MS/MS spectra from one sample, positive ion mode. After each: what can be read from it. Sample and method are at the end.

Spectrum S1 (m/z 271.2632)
ion at 55.055, 22 <C4H7+> / ion at 57.071, 100 <C4H9+> / ion at 67.055, 11 <C5H7+> / ion at 69.071, 52 <C5H9+> / ion at 71.086, 68 <C5H11+> / ion at 81.071, 19 <C6H9+ loss of C11H26O2> / ion at 83.086, 41 <C6H11+ loss of C11H24O2> / ion at 85.102, 31 <C6H13+ loss of C11H22O2> / ion at 89.060, 15 / ion at 93.070, 12 <C7H9+ loss of C10H26O2> / ion at 95.086, 22 <C7H11+ loss of C10H24O2> / ion at 97.102, 27 <C7H13+ loss of C10H22O2> / ion at 103.076, 62 <C5H11O2+ loss of C12H24> / ion at 109.102, 11 <C8H13+ loss of C9H22O2> / ion at 117.091, 32 <C6H13O2+ loss of C11H22> / ion at 121.101, 13 <C9H13+ loss of C8H22O2> / ion at 131.107, 10 <C7H15O2+ loss of C10H20> / ion at 271.263, 32 <precursor>
ID: C17H35O2+ fits the precursor and fragments; [M+H]+ of C17H34O2. Structure not assigned. tR 2970 s.

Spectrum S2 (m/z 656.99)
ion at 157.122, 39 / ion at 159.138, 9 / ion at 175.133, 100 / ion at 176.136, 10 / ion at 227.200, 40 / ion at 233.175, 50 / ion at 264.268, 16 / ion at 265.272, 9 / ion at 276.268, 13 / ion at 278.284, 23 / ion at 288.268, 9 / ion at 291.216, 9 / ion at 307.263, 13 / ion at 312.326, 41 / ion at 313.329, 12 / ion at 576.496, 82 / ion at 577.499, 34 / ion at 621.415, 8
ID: No annotation. tR 2972 s.

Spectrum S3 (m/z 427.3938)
ion at 57.071, 33 / ion at 69.071, 51 <C5H9+> / ion at 71.086, 29 / ion at 73.048, 26 / ion at 81.071, 100 <C6H9+> / ion at 83.086, 36 / ion at 93.070, 36 <C7H9+> / ion at 95.086, 95 <C7H11+> / ion at 97.102, 30 / ion at 107.086, 37 <C8H11+> / ion at 109.102, 90 <C8H13+> / ion at 111.081, 42 / ion at 121.101, 42 <C9H13+> / ion at 123.117, 52 <C9H15+> / ion at 135.117, 42 <C10H15+> / ion at 137.133, 25 / ion at 149.133, 43 <C11H17+> / ion at 163.148, 25
ID: Level 3: C30H50O | [M+H]+ | lanosterol or isomer | CC(C)=CCCC(C)C1CCC2(C)C3=C(CCC12C)C1(C)CCC(O)C(C)(C)C1CC3 Could also be 3-Epilupeol (C=C(C)C1CCC2(C)CCC3(C)C(CCC4C5(C)CCC(O)C(C)(C)C5CCC43C)C12). (Prenol lipids). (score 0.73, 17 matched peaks). tR 2975 s.

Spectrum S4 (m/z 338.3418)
ion at 55.055, 22 <C4H7+> / ion at 57.071, 65 <C4H9+> / ion at 67.055, 21 <C5H7+> / ion at 69.071, 100 <C5H9+> / ion at 71.086, 61 <C5H11+> / ion at 81.071, 43 <C6H9+> / ion at 83.086, 92 <C6H11+> / ion at 85.102, 35 <C6H13+> / ion at 95.086, 56 <C7H11+> / ion at 97.102, 84 <C7H13+> / ion at 100.076, 27 <C5H10NO+> / ion at 109.102, 31 <C8H13+> / ion at 111.081, 20 <C7H11O+> / ion at 111.117, 39 <C8H15+> / ion at 114.092, 27 <C6H12NO+> / ion at 121.101, 37 <C9H13+> / ion at 135.117, 34 <C10H15+> / ion at 149.133, 21 <C11H17+ loss of C11H27NO>
ID: FA 22:1 amide, C22H43NO, [M+H]+ (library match). Belongs to fatty acid amide. tR 2978 s.

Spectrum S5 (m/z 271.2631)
ion at 55.055, 20 <C4H7+> / ion at 57.071, 100 <C4H9+> / ion at 69.071, 46 <C5H9+> / ion at 71.050, 9 <C4H7O+> / ion at 71.086, 63 <C5H11+> / ion at 73.065, 10 <C4H9O+ loss of C13H26O> / ion at 81.070, 16 <C6H9+ loss of C11H26O2> / ion at 83.086, 33 <C6H11+ loss of C11H24O2> / ion at 85.102, 28 <C6H13+ loss of C11H22O2> / ion at 89.060, 16 / ion at 95.086, 18 <C7H11+ loss of C10H24O2> / ion at 97.065, 11 <C6H9O+ loss of C11H26O> / ion at 97.102, 23 <C7H13+ loss of C10H22O2> / ion at 103.076, 66 <C5H11O2+ loss of C12H24> / ion at 107.086, 9 <C8H11+ loss of C9H24O2> / ion at 109.101, 9 <C8H13+ loss of C9H22O2> / ion at 117.091, 33 <C6H13O2+ loss of C11H22> / ion at 271.263, 34 <precursor>
ID: Level 4: C17H34O2 | [M+H]+. tR 2991 s.

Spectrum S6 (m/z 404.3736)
ion at 55.055, 8 / ion at 57.071, 93 / ion at 67.055, 22 / ion at 69.071, 25 / ion at 71.086, 100 <C5H11+> / ion at 81.071, 50 <C6H9+> / ion at 83.086, 40 <C6H11+> / ion at 85.102, 73 <C6H13+> / ion at 95.086, 80 <C7H11+> / ion at 97.102, 38 <C7H13+> / ion at 99.117, 8 / ion at 109.102, 47 <C8H13+> / ion at 111.117, 20 / ion at 123.117, 23 <C9H15+> / ion at 125.133, 8 / ion at 137.133, 9 / ion at 369.336, 34 / ion at 370.339, 7
ID: Tentative: MG 20:0 (C23H46O4, [M+NH4]+). (monoacylglycerol). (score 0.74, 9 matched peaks). tR 2994 s.

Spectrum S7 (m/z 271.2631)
ion at 55.055, 23 <C4H7+> / ion at 57.071, 100 <C4H9+> / ion at 69.071, 46 <C5H9+> / ion at 71.086, 69 <C5H11+> / ion at 81.071, 18 <C6H9+ loss of C11H26O2> / ion at 83.086, 37 <C6H11+ loss of C11H24O2> / ion at 85.102, 34 <C6H13+ loss of C11H22O2> / ion at 89.060, 17 / ion at 93.070, 11 <C7H9+ loss of C10H26O2> / ion at 95.086, 20 <C7H11+ loss of C10H24O2> / ion at 97.065, 11 <C6H9O+ loss of C11H26O> / ion at 97.102, 28 <C7H13+ loss of C10H22O2> / ion at 103.076, 55 <C5H11O2+ loss of C12H24> / ion at 107.086, 11 <C8H11+ loss of C9H24O2> / ion at 109.101, 12 <C8H13+ loss of C9H22O2> / ion at 117.091, 29 <C6H13O2+ loss of C11H22> / ion at 121.101, 11 <C9H13+ loss of C8H22O2> / ion at 271.263, 34 <precursor>
ID: Formula only (level 4): C17H34O2, [M+H]+. tR 3002 s.

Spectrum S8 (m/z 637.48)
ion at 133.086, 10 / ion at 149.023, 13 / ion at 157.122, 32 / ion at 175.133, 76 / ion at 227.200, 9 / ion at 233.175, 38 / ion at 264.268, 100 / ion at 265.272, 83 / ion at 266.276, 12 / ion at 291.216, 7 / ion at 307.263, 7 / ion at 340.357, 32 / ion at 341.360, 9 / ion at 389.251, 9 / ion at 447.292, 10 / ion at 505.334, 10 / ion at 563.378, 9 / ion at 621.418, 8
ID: Not annotated. tR 3016 s.

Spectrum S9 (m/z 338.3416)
ion at 55.055, 24 <C4H7+> / ion at 57.071, 65 <C4H9+> / ion at 67.055, 17 <C5H7+> / ion at 69.071, 100 <C5H9+> / ion at 71.086, 54 <C5H11+> / ion at 74.097, 21 / ion at 81.071, 38 <C6H9+> / ion at 83.086, 87 <C6H11+> / ion at 85.102, 31 <C6H13+> / ion at 95.086, 39 <C7H11+> / ion at 97.102, 72 <C7H13+> / ion at 100.076, 19 <C5H10NO+> / ion at 109.102, 29 <C8H13+> / ion at 111.081, 16 <C7H11O+> / ion at 111.117, 35 <C8H15+> / ion at 114.092, 20 <C6H12NO+> / ion at 121.101, 22 <C9H13+> / ion at 135.117, 29 <C10H15+>
ID: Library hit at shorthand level: FA 22:1 amide | C22H43NO | [M+H]+. Compound class: fatty acid amide. tR 3032 s.

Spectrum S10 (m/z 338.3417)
ion at 55.055, 25 <C4H7+> / ion at 57.071, 75 <C4H9+> / ion at 69.071, 100 <C5H9+> / ion at 71.086, 56 <C5H11+> / ion at 81.070, 45 <C6H9+> / ion at 83.086, 91 <C6H11+> / ion at 85.102, 33 <C6H13+> / ion at 93.070, 20 <C7H9+> / ion at 95.086, 51 <C7H11+> / ion at 97.065, 20 <C6H9O+> / ion at 97.102, 80 <C7H13+> / ion at 100.076, 20 <C5H10NO+> / ion at 109.102, 33 <C8H13+> / ion at 111.081, 20 <C7H11O+> / ion at 111.117, 43 <C8H15+> / ion at 114.092, 24 <C6H12NO+> / ion at 121.101, 28 <C9H13+> / ion at 135.117, 32 <C10H15+>
ID: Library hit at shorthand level: FA 22:1 amide | C22H43NO | [M+H]+. tR 3042 s.

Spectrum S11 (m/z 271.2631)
ion at 55.055, 19 <C4H7+> / ion at 57.071, 100 <C4H9+> / ion at 69.071, 47 <C5H9+> / ion at 71.086, 72 <C5H11+> / ion at 81.070, 23 <C6H9+ loss of C11H26O2> / ion at 83.086, 39 <C6H11+ loss of C11H24O2> / ion at 85.102, 37 <C6H13+ loss of C11H22O2> / ion at 89.060, 27 / ion at 93.070, 15 <C7H9+ loss of C10H26O2> / ion at 95.086, 30 <C7H11+ loss of C10H24O2> / ion at 97.102, 29 <C7H13+ loss of C10H22O2> / ion at 103.076, 36 <C5H11O2+ loss of C12H24> / ion at 107.086, 14 <C8H11+ loss of C9H24O2> / ion at 109.102, 19 <C8H13+ loss of C9H22O2> / ion at 117.091, 16 <C6H13O2+ loss of C11H22> / ion at 121.065, 22 / ion at 121.101, 14 <C9H13+ loss of C8H22O2> / ion at 271.263, 15 <precursor>
ID: C17H35O2+ fits the precursor and fragments; [M+H]+ of C17H34O2. Structure not assigned. tR 3045 s.

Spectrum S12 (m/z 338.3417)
ion at 55.055, 23 <C4H7+> / ion at 57.071, 71 <C4H9+> / ion at 69.071, 100 <C5H9+> / ion at 71.086, 61 <C5H11+> / ion at 81.071, 48 <C6H9+> / ion at 83.086, 95 <C6H11+> / ion at 85.102, 33 <C6H13+> / ion at 93.070, 19 <C7H9+> / ion at 95.086, 52 <C7H11+> / ion at 97.065, 21 <C6H9O+> / ion at 97.102, 74 <C7H13+> / ion at 100.076, 22 <C5H10NO+> / ion at 107.086, 19 <C8H11+> / ion at 109.102, 33 <C8H13+> / ion at 111.117, 40 <C8H15+> / ion at 114.092, 22 <C6H12NO+> / ion at 121.101, 29 <C9H13+> / ion at 135.117, 33 <C10H15+>
ID: [M+H]+ of FA 22:1 amide, C22H43NO; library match, given at the level the spectrum supports. Compound class: fatty acid amide. tR 3053 s.

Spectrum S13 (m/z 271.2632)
ion at 55.055, 20 <C4H7+> / ion at 57.071, 100 <C4H9+> / ion at 69.071, 54 <C5H9+> / ion at 71.086, 78 <C5H11+> / ion at 81.071, 28 <C6H9+ loss of C11H26O2> / ion at 83.086, 42 <C6H11+ loss of C11H24O2> / ion at 85.102, 41 <C6H13+ loss of C11H22O2> / ion at 89.060, 27 / ion at 93.070, 17 <C7H9+ loss of C10H26O2> / ion at 95.086, 32 <C7H11+ loss of C10H24O2> / ion at 97.102, 33 <C7H13+ loss of C10H22O2> / ion at 103.076, 32 <C5H11O2+ loss of C12H24> / ion at 107.086, 14 <C8H11+ loss of C9H24O2> / ion at 109.102, 21 <C8H13+ loss of C9H22O2> / ion at 117.091, 14 <C6H13O2+ loss of C11H22> / ion at 121.065, 25 / ion at 121.101, 13 <C9H13+ loss of C8H22O2> / ion at 135.117, 14 <C10H15+ loss of C7H20O2>
ID: Best formula C17H34O2 as [M+H]+; not identified further. tR 3071 s.

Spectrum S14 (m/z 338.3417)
ion at 55.055, 22 <C4H7+> / ion at 57.071, 70 <C4H9+> / ion at 67.055, 24 <C5H7+> / ion at 69.071, 100 <C5H9+> / ion at 71.086, 58 <C5H11+> / ion at 81.070, 49 <C6H9+> / ion at 83.086, 93 <C6H11+> / ion at 85.102, 34 <C6H13+> / ion at 93.070, 19 <C7H9+> / ion at 95.086, 51 <C7H11+> / ion at 97.102, 79 <C7H13+> / ion at 100.076, 20 <C5H10NO+> / ion at 109.102, 38 <C8H13+> / ion at 111.117, 33 <C8H15+> / ion at 114.092, 22 <C6H12NO+> / ion at 121.101, 27 <C9H13+> / ion at 135.117, 29 <C10H15+> / ion at 149.133, 19 <C11H17+ loss of C11H27NO>
ID: C22H43NO, seen as [M+H]+: FA 22:1 amide. tR 3074 s.

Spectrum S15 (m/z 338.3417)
ion at 55.055, 25 <C4H7+> / ion at 57.071, 71 <C4H9+> / ion at 69.071, 99 <C5H9+> / ion at 71.086, 54 <C5H11+> / ion at 81.070, 46 <C6H9+> / ion at 83.086, 100 <C6H11+> / ion at 85.102, 33 <C6H13+> / ion at 95.086, 60 <C7H11+> / ion at 97.102, 80 <C7H13+> / ion at 100.076, 21 <C5H10NO+> / ion at 107.086, 22 <C8H11+> / ion at 109.101, 35 <C8H13+> / ion at 111.117, 39 <C8H15+> / ion at 114.092, 21 <C6H12NO+> / ion at 121.101, 32 <C9H13+> / ion at 123.117, 21 <C9H15+> / ion at 135.117, 30 <C10H15+> / ion at 149.132, 22 <C11H17+ loss of C11H27NO>
ID: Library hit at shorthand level: FA 22:1 amide | C22H43NO | [M+H]+. tR 3085 s.

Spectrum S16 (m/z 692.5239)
ion at 57.034, 8 <C3H5O+> / ion at 59.050, 44 <C3H7O+> / ion at 60.082, 3 / ion at 81.070, 2 / ion at 86.097, 12 <C5H12N+> / ion at 87.045, 7 <C4H7O2+> / ion at 99.081, 3 / ion at 115.076, 5 <C6H11O2+> / ion at 117.091, 8 <C6H13O2+> / ion at 125.000, 4 <C2H6O4P+> / ion at 184.073, 100 <C5H15NO4P+> / ion at 185.077, 5 / ion at 227.200, 32 / ion at 228.204, 5 / ion at 255.232, 29 / ion at 256.235, 6 / ion at 278.284, 3 / ion at 290.284, 3
ID: [M+H]+ of PC 29:0, C37H74NO8P (rule-based lipid annotation). tR 3088 s.

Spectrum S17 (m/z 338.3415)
ion at 55.055, 23 <C4H7+> / ion at 57.071, 67 <C4H9+> / ion at 69.071, 100 <C5H9+> / ion at 71.086, 55 <C5H11+> / ion at 81.070, 47 <C6H9+> / ion at 83.086, 90 <C6H11+> / ion at 85.102, 29 <C6H13+> / ion at 93.070, 19 <C7H9+> / ion at 95.086, 52 <C7H11+> / ion at 97.102, 78 <C7H13+> / ion at 107.086, 19 <C8H11+> / ion at 109.102, 35 <C8H13+> / ion at 111.117, 35 <C8H15+> / ion at 114.092, 21 <C6H12NO+> / ion at 121.101, 29 <C9H13+> / ion at 123.117, 19 <C9H15+> / ion at 135.117, 27 <C10H15+> / ion at 149.133, 19 <C11H17+ loss of C11H27NO>
ID: C22H43NO, seen as [M+H]+: FA 22:1 amide. (fatty acid amide). tR 3096 s.

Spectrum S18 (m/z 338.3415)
ion at 55.055, 26 <C4H7+> / ion at 57.071, 85 <C4H9+> / ion at 67.055, 23 <C5H7+> / ion at 69.071, 100 <C5H9+> / ion at 71.086, 71 <C5H11+> / ion at 81.070, 48 <C6H9+> / ion at 83.086, 95 <C6H11+> / ion at 85.102, 44 <C6H13+> / ion at 95.086, 57 <C7H11+> / ion at 97.065, 23 <C6H9O+> / ion at 97.102, 78 <C7H13+> / ion at 101.060, 22 / ion at 107.086, 24 <C8H11+> / ion at 109.102, 34 <C8H13+> / ion at 111.117, 36 <C8H15+> / ion at 121.101, 36 <C9H13+> / ion at 135.117, 34 <C10H15+> / ion at 149.133, 23 <C11H17+ loss of C11H27NO>
ID: FA 22:1 amide, C22H43NO, [M+H]+ (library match). Class: fatty acid amide. tR 3147 s.

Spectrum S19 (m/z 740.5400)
ion at 167.055, 3 / ion at 175.133, 5 <C9H19O3+> / ion at 184.073, 24 <C5H15NO4P+> / ion at 221.226, 3 / ion at 225.042, 3 / ion at 239.237, 2 / ion at 285.008, 3 / ion at 299.061, 16 / ion at 300.061, 3 / ion at 313.273, 9 / ion at 314.277, 3 / ion at 344.976, 3 / ion at 359.028, 6 / ion at 549.487, 11 / ion at 550.490, 8 / ion at 551.503, 100 / ion at 552.506, 38 / ion at 553.508, 8
ID: Precursor ion composition C38H79NO10P+; no structure assigned. tR 3153 s.

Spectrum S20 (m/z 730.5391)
ion at 57.034, 3 / ion at 59.050, 19 <C3H7O+> / ion at 60.082, 2 / ion at 86.097, 12 <C5H12N+> / ion at 87.045, 3 / ion at 115.076, 2 / ion at 117.091, 3 / ion at 125.000, 5 <C2H6O4P+> / ion at 184.073, 100 <C5H15NO4P+> / ion at 185.077, 5
ID: Fragments are those of a phosphatidylcholine. Mass fits PC 32:2, C40H76NO8P, as [M+H]+. tR 3156 s.

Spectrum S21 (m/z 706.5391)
ion at 57.034, 2 / ion at 59.050, 11 <C3H7O+> / ion at 60.082, 2 / ion at 86.097, 12 <C5H12N+> / ion at 125.000, 5 <C2H6O4P+> / ion at 184.073, 100 <C5H15NO4P+> / ion at 185.077, 6
ID: Lipid: PC 30:0 (C38H76NO8P, [M+H]+). tR 3161 s.

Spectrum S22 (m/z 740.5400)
ion at 157.122, 5 <C9H17O2+> / ion at 167.056, 3 / ion at 175.133, 14 <C9H19O3+> / ion at 184.073, 20 / ion at 223.063, 3 / ion at 225.043, 4 / ion at 233.175, 8 / ion at 239.095, 3 / ion at 299.061, 15 / ion at 307.263, 3 / ion at 313.273, 10 / ion at 344.977, 3 / ion at 359.028, 6 / ion at 549.488, 7 <C35H65O4+ loss of C3H14NO6P> / ion at 550.491, 4 / ion at 551.503, 100 / ion at 552.506, 45 / ion at 553.509, 9
ID: [M+NH4]+ of PG 32:0, C38H75O10P (rule-based lipid annotation). Sum composition; the individual chains are not resolved. tR 3163 s.

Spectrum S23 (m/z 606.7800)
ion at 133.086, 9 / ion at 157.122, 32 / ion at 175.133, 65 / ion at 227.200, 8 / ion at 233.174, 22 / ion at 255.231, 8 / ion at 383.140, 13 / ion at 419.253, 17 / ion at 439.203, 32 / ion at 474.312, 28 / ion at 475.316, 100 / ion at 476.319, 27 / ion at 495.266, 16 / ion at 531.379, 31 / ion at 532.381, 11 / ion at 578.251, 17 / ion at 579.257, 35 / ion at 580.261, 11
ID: Unassigned. tR 3176 s.

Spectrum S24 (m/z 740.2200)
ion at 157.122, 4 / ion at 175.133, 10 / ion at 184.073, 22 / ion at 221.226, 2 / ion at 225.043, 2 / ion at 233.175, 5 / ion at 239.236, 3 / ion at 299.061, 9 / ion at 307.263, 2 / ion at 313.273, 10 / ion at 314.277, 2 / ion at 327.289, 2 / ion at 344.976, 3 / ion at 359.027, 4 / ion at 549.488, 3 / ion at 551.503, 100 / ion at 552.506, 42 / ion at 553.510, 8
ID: No confident match or formula. tR 3179 s.

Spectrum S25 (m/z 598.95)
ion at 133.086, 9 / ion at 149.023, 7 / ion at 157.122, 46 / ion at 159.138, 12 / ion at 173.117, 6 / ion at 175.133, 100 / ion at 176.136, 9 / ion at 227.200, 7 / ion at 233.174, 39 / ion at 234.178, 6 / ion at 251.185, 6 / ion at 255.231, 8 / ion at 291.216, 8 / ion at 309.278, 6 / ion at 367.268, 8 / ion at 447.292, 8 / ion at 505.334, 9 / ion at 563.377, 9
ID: Not annotated. tR 3190 s.

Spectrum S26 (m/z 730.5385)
ion at 57.034, 5 <C3H5O+> / ion at 59.050, 28 <C3H7O+> / ion at 60.082, 3 / ion at 86.097, 13 <C5H12N+> / ion at 87.045, 4 / ion at 115.076, 3 / ion at 117.091, 4 / ion at 125.000, 5 <C2H6O4P+> / ion at 149.023, 7 <C8H5O3+> / ion at 184.073, 100 <C5H15NO4P+> / ion at 185.077, 4
ID: Lipid: PC 32:2 (C40H76NO8P, [M+H]+). tR 3199 s.

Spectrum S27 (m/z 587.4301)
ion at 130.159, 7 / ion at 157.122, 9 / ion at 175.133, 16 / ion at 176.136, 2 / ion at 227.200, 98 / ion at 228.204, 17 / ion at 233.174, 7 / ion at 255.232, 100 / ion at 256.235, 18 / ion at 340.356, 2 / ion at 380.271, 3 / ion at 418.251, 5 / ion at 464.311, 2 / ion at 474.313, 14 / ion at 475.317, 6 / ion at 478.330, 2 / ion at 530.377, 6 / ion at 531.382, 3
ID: Unassigned. tR 3202 s.

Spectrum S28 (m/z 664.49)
ion at 151.148, 6 <C11H19+> / ion at 157.122, 17 <C9H17O2+> / ion at 175.133, 39 <C9H19O3+> / ion at 176.136, 4 / ion at 184.073, 6 / ion at 227.200, 9 / ion at 233.174, 17 / ion at 268.263, 8 / ion at 278.284, 8 / ion at 292.300, 7 <C20H38N+> / ion at 299.258, 7 / ion at 307.263, 4 / ion at 523.472, 100 / ion at 524.475, 43 / ion at 525.479, 8 / ion at 535.334, 15 / ion at 536.338, 7 / ion at 591.394, 6
ID: The ion is best explained as C35H71NO8P+. tR 3217 s.

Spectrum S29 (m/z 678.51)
ion at 157.122, 14 <C9H17O2+> / ion at 175.133, 38 <C9H19O3+> / ion at 233.174, 16 / ion at 278.284, 47 / ion at 279.288, 13 / ion at 283.262, 62 / ion at 284.266, 12 / ion at 292.299, 36 / ion at 493.250, 45 / ion at 494.253, 15 / ion at 535.471, 11 / ion at 537.487, 100 / ion at 538.491, 45 / ion at 549.312, 91 / ion at 550.316, 33 / ion at 605.375, 66 / ion at 606.378, 33 / ion at 661.437, 23
ID: Precursor ion composition C36H73NO8P+; no structure assigned. tR 3235 s.

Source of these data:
Species: Theonella swinhoei
Acquired on: Q Exactive
Study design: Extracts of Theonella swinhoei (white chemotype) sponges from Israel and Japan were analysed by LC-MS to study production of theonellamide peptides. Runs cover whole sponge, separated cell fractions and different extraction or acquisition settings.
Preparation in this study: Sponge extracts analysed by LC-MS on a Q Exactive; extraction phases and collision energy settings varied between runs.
Dataset: Theonella swinhoei (white chemotype)
